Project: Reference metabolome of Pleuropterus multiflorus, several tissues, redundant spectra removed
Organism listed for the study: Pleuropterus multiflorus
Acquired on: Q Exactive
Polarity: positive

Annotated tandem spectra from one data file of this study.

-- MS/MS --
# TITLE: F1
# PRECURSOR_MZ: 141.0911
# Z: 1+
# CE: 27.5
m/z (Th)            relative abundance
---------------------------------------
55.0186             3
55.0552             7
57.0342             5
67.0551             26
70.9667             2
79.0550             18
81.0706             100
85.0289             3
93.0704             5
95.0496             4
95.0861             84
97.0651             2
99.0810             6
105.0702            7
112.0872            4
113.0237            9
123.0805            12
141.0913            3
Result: Ion formula C8H13O2+; adduct and structure open. Estimated probability 1.00.
Assigned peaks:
55.0552 C4H7+ (C4H6O2 lost)
57.0342 C3H5O+ (C5H8O lost)
67.0551 C5H7+ (C3H6O2 lost)
79.0550 C6H7+ (C2H6O2 lost)
81.0706 C6H9+ (C2H4O2 lost)
93.0704 C7H9+ (CH4O2 lost)
95.0861 C7H11+ (CH2O2 lost)
99.0810 C6H11O+ (C2H2O lost)
105.0702 C8H9+ (2 H2O lost)
123.0805 C8H11O+ (H2O lost)
141.0913 C8H13O2+ (precursor)

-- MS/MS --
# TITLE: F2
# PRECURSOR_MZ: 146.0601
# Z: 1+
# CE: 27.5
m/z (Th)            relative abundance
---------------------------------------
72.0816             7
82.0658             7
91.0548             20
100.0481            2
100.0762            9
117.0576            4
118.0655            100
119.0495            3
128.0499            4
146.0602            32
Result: Ion formula C9H8NO+; adduct and structure open. Estimated probability 1.00.
Assigned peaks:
91.0548 C7H7+ (C2HNO lost)
118.0655 C8H8N+ (CO lost)
128.0499 C9H6N+ (H2O lost)
146.0602 C9H8NO+ (precursor)

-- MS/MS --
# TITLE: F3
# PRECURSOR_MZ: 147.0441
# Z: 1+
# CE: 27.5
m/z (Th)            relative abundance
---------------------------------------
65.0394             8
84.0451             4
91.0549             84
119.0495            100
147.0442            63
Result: Ion formula C9H7O2+; adduct and structure open. Estimated probability 1.00.
Assigned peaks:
65.0394 C5H5+ (C4H2O2 lost)
91.0549 C7H7+ (C2O2 lost)
119.0495 C8H7O+ (CO lost)
147.0442 C9H7O2+ (precursor)

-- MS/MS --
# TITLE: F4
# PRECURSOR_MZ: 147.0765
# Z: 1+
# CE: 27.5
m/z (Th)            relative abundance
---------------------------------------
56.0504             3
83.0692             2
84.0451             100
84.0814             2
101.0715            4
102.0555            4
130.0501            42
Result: Neutral formula C5H10N2O3 ([M+H]+); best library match Glutamine, SMILES N=C(O)CCC(N)C(=O)O. (Organic acids and derivatives > Carboxylic acids and derivatives).
Assigned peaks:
56.0504 C3H6N+ (C2H5NO3 lost)
84.0451 C4H6NO+ (CH5NO2 lost)
101.0715 C4H9N2O+ (CH2O2 lost)
102.0555 C4H8NO2+ (CH3NO lost)
130.0501 C5H8NO3+ (NH3 lost)

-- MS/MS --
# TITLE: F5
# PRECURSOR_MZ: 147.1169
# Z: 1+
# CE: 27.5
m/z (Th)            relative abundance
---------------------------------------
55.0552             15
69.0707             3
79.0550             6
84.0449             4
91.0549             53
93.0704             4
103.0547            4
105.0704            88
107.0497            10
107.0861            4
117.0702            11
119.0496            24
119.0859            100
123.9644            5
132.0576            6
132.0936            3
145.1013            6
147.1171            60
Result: Ion formula C11H15+; adduct and structure open. Estimated probability 1.00.
Assigned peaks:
55.0552 C4H7+ (C7H8 lost)
79.0550 C6H7+ (C5H8 lost)
91.0549 C7H7+ (C4H8 lost)
93.0704 C7H9+ (C4H6 lost)
103.0547 C8H7+ (C3H8 lost)
105.0704 C8H9+ (C3H6 lost)
117.0702 C9H9+ (C2H6 lost)
119.0859 C9H11+ (C2H4 lost)
147.1171 C11H15+ (precursor)

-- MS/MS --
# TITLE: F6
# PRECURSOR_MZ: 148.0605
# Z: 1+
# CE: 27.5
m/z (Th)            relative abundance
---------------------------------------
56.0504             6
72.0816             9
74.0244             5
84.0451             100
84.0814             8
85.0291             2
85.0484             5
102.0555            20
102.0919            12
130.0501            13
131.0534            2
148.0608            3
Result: Neutral formula C5H9NO4 ([M+H]+); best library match glutamic acid, SMILES NC(CCC(=O)O)C(=O)O. (Organic acids and derivatives > Carboxylic acids and derivatives).
Assigned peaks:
56.0504 C3H6N+ (C2H4O4 lost)
84.0451 C4H6NO+ (CH2O2 + H2O lost)
85.0291 C4H5O2+ (CH5NO2 lost)
102.0555 C4H8NO2+ (CH2O2 lost)
130.0501 C5H8NO3+ (H2O lost)
148.0608 C5H10NO4+ (precursor)

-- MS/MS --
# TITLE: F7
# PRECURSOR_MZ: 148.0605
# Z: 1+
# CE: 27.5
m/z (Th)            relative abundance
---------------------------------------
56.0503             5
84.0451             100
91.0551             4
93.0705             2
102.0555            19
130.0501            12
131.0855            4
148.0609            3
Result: Level 2: glutamic acid | C5H9NO4 | [M+H]+ | NC(CCC(=O)O)C(=O)O. Class: Organic acids and derivatives / Carboxylic acids and derivatives.
Assigned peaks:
56.0503 C3H6N+ (C2H4O4 lost)
84.0451 C4H6NO+ (CH2O2 + H2O lost)
102.0555 C4H8NO2+ (CH2O2 lost)
130.0501 C5H8NO3+ (H2O lost)
148.0609 C5H10NO4+ (precursor)

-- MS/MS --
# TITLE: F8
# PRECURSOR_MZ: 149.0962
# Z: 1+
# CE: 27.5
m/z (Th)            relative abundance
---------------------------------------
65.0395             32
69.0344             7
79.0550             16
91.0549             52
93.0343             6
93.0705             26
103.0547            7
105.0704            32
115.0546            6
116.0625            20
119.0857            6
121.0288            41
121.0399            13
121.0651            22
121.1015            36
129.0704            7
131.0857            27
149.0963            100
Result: Ion formula C10H13O+; adduct and structure open. Estimated probability 1.00.
Assigned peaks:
65.0395 C5H5+ (C5H8O lost)
69.0344 C4H5O+ (C6H8 lost)
79.0550 C6H7+ (C4H6O lost)
91.0549 C7H7+ (C3H6O lost)
93.0343 C6H5O+ (C4H8 lost)
93.0705 C7H9+ (C3H4O lost)
103.0547 C8H7+ (C2H6O lost)
105.0704 C8H9+ (C2H4O lost)
115.0546 C9H7+ (CH6O lost)
116.0625 C9H8+•
119.0857 C9H11+ (CH2O lost)
121.0651 C8H9O+ (C2H4 lost)
121.1015 C9H13+ (CO lost)
131.0857 C10H11+ (H2O lost)
149.0963 C10H13O+ (precursor)

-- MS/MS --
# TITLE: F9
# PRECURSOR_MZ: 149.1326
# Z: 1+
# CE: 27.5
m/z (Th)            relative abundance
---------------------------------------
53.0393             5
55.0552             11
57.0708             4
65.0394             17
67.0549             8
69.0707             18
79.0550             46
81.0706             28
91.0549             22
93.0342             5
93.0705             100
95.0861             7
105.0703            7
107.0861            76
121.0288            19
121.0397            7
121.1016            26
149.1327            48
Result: Ion formula C11H17+; adduct and structure open. Estimated probability 1.00.
Assigned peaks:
53.0393 C4H5+ (C7H12 lost)
55.0552 C4H7+ (C7H10 lost)
65.0394 C5H5+ (C6H12 lost)
67.0549 C5H7+ (C6H10 lost)
69.0707 C5H9+ (C6H8 lost)
79.0550 C6H7+ (C5H10 lost)
81.0706 C6H9+ (C5H8 lost)
91.0549 C7H7+ (C4H10 lost)
93.0705 C7H9+ (C4H8 lost)
95.0861 C7H11+ (C4H6 lost)
105.0703 C8H9+ (C3H8 lost)
107.0861 C8H11+ (C3H6 lost)
121.1016 C9H13+ (C2H4 lost)
149.1327 C11H17+ (precursor)

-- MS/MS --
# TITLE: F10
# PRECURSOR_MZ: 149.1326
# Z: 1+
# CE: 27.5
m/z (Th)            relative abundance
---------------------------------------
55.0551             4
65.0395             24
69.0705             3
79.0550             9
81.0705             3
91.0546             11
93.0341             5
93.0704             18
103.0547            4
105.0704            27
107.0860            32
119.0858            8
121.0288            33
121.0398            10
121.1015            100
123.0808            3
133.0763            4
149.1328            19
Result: Ion formula C11H17+; adduct and structure open. Estimated probability 1.00.
Assigned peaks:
65.0395 C5H5+ (C6H12 lost)
79.0550 C6H7+ (C5H10 lost)
91.0546 C7H7+ (C4H10 lost)
93.0704 C7H9+ (C4H8 lost)
105.0704 C8H9+ (C3H8 lost)
107.0860 C8H11+ (C3H6 lost)
119.0858 C9H11+ (C2H6 lost)
121.1015 C9H13+ (C2H4 lost)
149.1328 C11H17+ (precursor)

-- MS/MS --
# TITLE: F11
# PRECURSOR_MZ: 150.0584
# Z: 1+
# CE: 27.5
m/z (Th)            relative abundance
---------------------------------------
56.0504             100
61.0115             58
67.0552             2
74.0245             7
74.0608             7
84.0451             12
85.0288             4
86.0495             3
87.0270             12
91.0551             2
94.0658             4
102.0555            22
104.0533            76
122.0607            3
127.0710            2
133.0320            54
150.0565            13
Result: Putatively Methionine (C5H11NO2S, [M+H]+): CSCCC(N)C(=O)O. Compound class: Organic acids and derivatives > Carboxylic acids and derivatives.
Assigned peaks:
56.0504 C3H6N+ (C2H6O2S lost)
61.0115 C2H5S+ (C3H7NO2 lost)
74.0245 C2H4NO2+ (C3H8S lost)
74.0608 C3H8NO+ (C2H4OS lost)
84.0451 C4H6NO+ (CH6OS lost)
85.0288 C4H5O2+ (CH7NS lost)
87.0270 C4H7S+ (CH5NO2 lost)
102.0555 C4H8NO2+ (CH4S lost)
104.0533 C4H10NS+ (CH2O2 lost)
133.0320 C5H9O2S+ (NH3 lost)

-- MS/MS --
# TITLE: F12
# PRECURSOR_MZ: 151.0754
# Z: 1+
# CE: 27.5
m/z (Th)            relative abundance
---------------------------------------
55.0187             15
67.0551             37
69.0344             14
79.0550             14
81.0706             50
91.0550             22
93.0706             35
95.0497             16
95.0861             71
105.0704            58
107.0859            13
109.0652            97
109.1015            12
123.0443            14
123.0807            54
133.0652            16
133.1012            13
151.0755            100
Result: Ion formula C9H11O2+; adduct and structure open. Estimated probability 1.00.
Assigned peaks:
55.0187 C3H3O+ (C6H8O lost)
67.0551 C5H7+ (C4H4O2 lost)
69.0344 C4H5O+ (C5H6O lost)
79.0550 C6H7+ (C3H4O2 lost)
81.0706 C6H9+ (C3H2O2 lost)
91.0550 C7H7+ (C2H4O2 lost)
93.0706 C7H9+ (C2H2O2 lost)
95.0497 C6H7O+ (C3H4O lost)
95.0861 C7H11+ (C2O2 lost)
105.0704 C8H9+ (CH2O2 lost)
107.0859 C8H11+ (CO2 lost)
109.0652 C7H9O+ (C2H2O lost)
123.0443 C7H7O2+ (C2H4 lost)
123.0807 C8H11O+ (CO lost)
133.0652 C9H9O+ (H2O lost)
151.0755 C9H11O2+ (precursor)

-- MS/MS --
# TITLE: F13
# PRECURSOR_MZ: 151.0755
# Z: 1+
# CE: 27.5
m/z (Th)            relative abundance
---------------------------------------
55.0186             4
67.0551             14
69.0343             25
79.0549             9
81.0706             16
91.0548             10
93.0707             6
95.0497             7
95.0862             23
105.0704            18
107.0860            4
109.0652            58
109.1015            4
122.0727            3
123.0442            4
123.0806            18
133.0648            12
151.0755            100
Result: Ion formula C9H11O2+; adduct and structure open. Estimated probability 1.00.
Assigned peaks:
55.0186 C3H3O+ (C6H8O lost)
67.0551 C5H7+ (C4H4O2 lost)
69.0343 C4H5O+ (C5H6O lost)
79.0549 C6H7+ (C3H4O2 lost)
81.0706 C6H9+ (C3H2O2 lost)
91.0548 C7H7+ (C2H4O2 lost)
93.0707 C7H9+ (C2H2O2 lost)
95.0497 C6H7O+ (C3H4O lost)
95.0862 C7H11+ (C2O2 lost)
105.0704 C8H9+ (CH2O2 lost)
107.0860 C8H11+ (CO2 lost)
109.0652 C7H9O+ (C2H2O lost)
123.0442 C7H7O2+ (C2H4 lost)
123.0806 C8H11O+ (CO lost)
133.0648 C9H9O+ (H2O lost)
151.0755 C9H11O2+ (precursor)

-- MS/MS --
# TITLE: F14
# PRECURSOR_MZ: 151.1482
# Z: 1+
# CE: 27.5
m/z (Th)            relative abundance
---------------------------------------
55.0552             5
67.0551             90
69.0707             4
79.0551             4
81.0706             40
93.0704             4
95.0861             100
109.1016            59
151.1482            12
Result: Ion formula C11H19+; adduct and structure open. Estimated probability 1.00.
Assigned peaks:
55.0552 C4H7+ (C7H12 lost)
67.0551 C5H7+ (C6H12 lost)
69.0707 C5H9+ (C6H10 lost)
79.0551 C6H7+ (C5H12 lost)
81.0706 C6H9+ (C5H10 lost)
93.0704 C7H9+ (C4H10 lost)
95.0861 C7H11+ (C4H8 lost)
109.1016 C8H13+ (C3H6 lost)
151.1482 C11H19+ (precursor)

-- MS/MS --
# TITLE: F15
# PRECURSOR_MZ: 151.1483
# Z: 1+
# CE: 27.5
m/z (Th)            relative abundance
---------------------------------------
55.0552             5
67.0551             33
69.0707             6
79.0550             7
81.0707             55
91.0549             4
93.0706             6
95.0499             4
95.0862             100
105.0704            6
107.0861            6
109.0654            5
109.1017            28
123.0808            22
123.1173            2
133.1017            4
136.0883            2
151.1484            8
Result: Ion formula C11H19+; adduct and structure open. Estimated probability 1.00.
Assigned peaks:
55.0552 C4H7+ (C7H12 lost)
67.0551 C5H7+ (C6H12 lost)
69.0707 C5H9+ (C6H10 lost)
79.0550 C6H7+ (C5H12 lost)
81.0707 C6H9+ (C5H10 lost)
93.0706 C7H9+ (C4H10 lost)
95.0862 C7H11+ (C4H8 lost)
107.0861 C8H11+ (C3H8 lost)
109.1017 C8H13+ (C3H6 lost)
151.1484 C11H19+ (precursor)

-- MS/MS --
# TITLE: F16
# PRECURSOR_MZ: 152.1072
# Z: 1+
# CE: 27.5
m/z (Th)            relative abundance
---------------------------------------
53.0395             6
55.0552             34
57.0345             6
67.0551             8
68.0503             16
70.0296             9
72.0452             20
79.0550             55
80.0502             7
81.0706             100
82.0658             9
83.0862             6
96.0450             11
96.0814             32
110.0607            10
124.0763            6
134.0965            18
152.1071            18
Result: Likely formula C9H13NO ([M+H]+, ion C9H14NO+). Estimated probability 0.92.
Assigned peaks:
53.0395 C4H5+ (C5H9NO lost)
55.0552 C4H7+ (C5H7NO lost)
57.0345 C3H5O+ (C6H9N lost)
67.0551 C5H7+ (C4H7NO lost)
68.0503 C4H6N+ (C5H8O lost)
70.0296 C3H4NO+ (C6H10 lost)
72.0452 C3H6NO+ (C6H8 lost)
79.0550 C6H7+ (C3H7NO lost)
80.0502 C5H6N+ (C4H8O lost)
81.0706 C6H9+ (C3H5NO lost)
82.0658 C5H8N+ (C4H6O lost)
83.0862 C6H11+ (C3H3NO lost)
96.0450 C5H6NO+ (C4H8 lost)
96.0814 C6H10N+ (C3H4O lost)
110.0607 C6H8NO+ (C3H6 lost)
124.0763 C7H10NO+ (C2H4 lost)
134.0965 C9H12N+ (H2O lost)
152.1071 C9H14NO+ (precursor)

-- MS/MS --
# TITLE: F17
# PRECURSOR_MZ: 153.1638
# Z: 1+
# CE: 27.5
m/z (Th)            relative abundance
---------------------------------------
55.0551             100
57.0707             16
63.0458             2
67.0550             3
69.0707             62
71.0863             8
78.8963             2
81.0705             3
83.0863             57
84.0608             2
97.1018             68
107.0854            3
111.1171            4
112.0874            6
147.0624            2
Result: Ion formula C11H21+; adduct and structure open. Estimated probability 1.00.
Assigned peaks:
55.0551 C4H7+ (C7H14 lost)
57.0707 C4H9+ (C7H12 lost)
69.0707 C5H9+ (C6H12 lost)
71.0863 C5H11+ (C6H10 lost)
83.0863 C6H11+ (C5H10 lost)
97.1018 C7H13+ (C4H8 lost)

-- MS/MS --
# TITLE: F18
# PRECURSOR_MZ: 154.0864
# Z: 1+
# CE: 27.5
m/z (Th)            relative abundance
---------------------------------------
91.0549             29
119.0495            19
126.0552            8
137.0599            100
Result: Ion formula C8H12NO2+; adduct and structure open. Estimated probability 1.00.
Assigned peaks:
91.0549 C7H7+ (CH5NO2 lost)
119.0495 C8H7O+ (H2O + NH3 lost)
126.0552 C6H8NO2+ (C2H4 lost)
137.0599 C8H9O2+ (NH3 lost)

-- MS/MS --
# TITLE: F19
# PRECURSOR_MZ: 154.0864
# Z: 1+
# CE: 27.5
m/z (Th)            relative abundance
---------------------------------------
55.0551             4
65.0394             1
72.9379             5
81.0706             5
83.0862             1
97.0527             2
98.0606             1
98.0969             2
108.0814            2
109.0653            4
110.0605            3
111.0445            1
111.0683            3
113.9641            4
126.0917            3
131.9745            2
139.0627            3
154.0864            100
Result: Ion formula C8H12NO2+; adduct and structure open. Estimated probability 0.98.
Assigned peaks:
55.0551 C4H7+ (C4H5NO2 lost)
65.0394 C5H5+ (C3H7NO2 lost)
81.0706 C6H9+ (C2H3NO2 lost)
83.0862 C6H11+ (C2HNO2 lost)
98.0606 C5H8NO+ (C3H4O lost)
98.0969 C6H12N+ (C2O2 lost)
108.0814 C7H10N+ (CH2O2 lost)
109.0653 C7H9O+ (CH3NO lost)
110.0605 C6H8NO+ (C2H4O lost)
111.0445 C6H7O2+ (C2H5N lost)
126.0917 C7H12NO+ (CO lost)
139.0627 C7H9NO2+•
154.0864 C8H12NO2+ (precursor)

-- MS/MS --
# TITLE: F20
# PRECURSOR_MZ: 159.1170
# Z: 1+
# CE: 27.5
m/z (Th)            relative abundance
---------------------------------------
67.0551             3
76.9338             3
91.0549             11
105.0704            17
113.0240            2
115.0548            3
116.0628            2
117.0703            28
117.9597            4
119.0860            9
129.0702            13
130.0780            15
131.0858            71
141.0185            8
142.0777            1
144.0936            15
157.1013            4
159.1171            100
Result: Ion formula C12H15+; adduct and structure open. Estimated probability 1.00.
Assigned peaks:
67.0551 C5H7+ (C7H8 lost)
91.0549 C7H7+ (C5H8 lost)
105.0704 C8H9+ (C4H6 lost)
115.0548 C9H7+ (C3H8 lost)
117.0703 C9H9+ (C3H6 lost)
119.0860 C9H11+ (C3H4 lost)
129.0702 C10H9+ (C2H6 lost)
130.0780 C10H10+•
131.0858 C10H11+ (C2H4 lost)
144.0936 C11H12+•
159.1171 C12H15+ (precursor)
